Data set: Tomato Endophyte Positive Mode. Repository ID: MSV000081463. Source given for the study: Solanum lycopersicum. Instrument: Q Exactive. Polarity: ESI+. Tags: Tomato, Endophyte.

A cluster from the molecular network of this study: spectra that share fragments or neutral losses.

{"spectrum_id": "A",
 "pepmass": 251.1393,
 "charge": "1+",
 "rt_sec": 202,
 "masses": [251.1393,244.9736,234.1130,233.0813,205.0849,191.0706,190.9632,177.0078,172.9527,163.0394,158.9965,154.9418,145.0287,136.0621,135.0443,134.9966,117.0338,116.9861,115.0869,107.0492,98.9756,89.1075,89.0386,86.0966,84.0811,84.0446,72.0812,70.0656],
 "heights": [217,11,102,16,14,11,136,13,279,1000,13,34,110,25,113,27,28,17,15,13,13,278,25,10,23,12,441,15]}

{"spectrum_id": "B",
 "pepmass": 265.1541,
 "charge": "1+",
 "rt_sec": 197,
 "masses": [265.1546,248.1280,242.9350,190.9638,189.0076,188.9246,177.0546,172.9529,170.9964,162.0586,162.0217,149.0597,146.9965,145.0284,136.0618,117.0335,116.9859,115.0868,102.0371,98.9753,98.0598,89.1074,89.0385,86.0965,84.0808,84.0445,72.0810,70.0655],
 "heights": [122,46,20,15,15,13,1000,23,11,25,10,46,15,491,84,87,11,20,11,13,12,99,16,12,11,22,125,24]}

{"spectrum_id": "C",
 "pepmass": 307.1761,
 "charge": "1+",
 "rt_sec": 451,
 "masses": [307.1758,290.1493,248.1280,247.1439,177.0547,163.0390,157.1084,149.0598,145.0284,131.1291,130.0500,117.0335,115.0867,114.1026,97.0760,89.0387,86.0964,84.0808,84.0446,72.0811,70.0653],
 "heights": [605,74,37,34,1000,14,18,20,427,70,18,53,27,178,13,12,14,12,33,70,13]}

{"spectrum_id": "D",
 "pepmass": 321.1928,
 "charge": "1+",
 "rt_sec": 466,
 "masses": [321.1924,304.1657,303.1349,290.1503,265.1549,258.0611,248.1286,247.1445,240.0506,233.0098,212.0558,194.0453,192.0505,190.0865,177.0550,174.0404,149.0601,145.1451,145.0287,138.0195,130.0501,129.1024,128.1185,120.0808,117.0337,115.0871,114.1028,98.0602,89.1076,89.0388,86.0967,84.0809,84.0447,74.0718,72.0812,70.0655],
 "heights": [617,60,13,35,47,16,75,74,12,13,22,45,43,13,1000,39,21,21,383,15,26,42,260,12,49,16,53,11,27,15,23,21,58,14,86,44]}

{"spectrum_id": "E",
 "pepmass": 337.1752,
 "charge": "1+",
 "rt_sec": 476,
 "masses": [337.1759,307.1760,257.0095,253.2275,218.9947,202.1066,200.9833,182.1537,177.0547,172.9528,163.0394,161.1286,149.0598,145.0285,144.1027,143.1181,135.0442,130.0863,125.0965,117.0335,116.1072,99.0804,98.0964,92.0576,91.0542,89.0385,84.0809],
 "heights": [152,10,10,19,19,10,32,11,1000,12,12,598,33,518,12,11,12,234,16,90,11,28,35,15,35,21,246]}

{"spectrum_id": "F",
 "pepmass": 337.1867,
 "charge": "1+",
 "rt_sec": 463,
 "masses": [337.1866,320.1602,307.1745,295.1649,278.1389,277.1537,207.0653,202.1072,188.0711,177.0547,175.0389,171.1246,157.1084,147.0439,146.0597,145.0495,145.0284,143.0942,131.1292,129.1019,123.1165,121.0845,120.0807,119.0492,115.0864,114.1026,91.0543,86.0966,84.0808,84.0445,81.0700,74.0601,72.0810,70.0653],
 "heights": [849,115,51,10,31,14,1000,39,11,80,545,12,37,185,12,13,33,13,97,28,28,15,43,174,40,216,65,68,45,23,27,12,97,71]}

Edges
C = B +CH2N2 (42.0220)
B = A +CH2 (14.0148)
D = B +C2H4N2 (56.0387)
E = B +C3H4O2 (72.0211)
F = C +CH2O (30.0106)

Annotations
B: Level 2: Feruloylputrescine | C14H20N2O3 | [M+H]+ | COc1cc(C=CC(=O)NCCCCN)ccc1O
C: Neutral formula C15H22N4O3 ([M+H]+); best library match Feruloyl agmatine, SMILES COc1cc(C=CC(=O)NCCCCN=C(N)N)ccc1O.
A: C13H18N2O3, [M+H]+: Caffeoyl putrescin or an isomer (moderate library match). NCCCCNC(=O)C=Cc1ccc(O)c(O)c1
D: C16H25N4O3+; most likely C16H24N4O3 as [M+H]+. No structure assigned. Class: Cinnamic acids and derivatives.
E: C17H25N2O5+; most likely C17H24N2O5 as [M+H]+. No structure assigned.
F: Sinapoylagmatine, COc1cc(C=CC(=O)NCCCCN=C(N)N)cc(OC)c1O or a close isomer (C16H24N4O4, [M+H]+). Class: Cinnamic acids and derivatives.
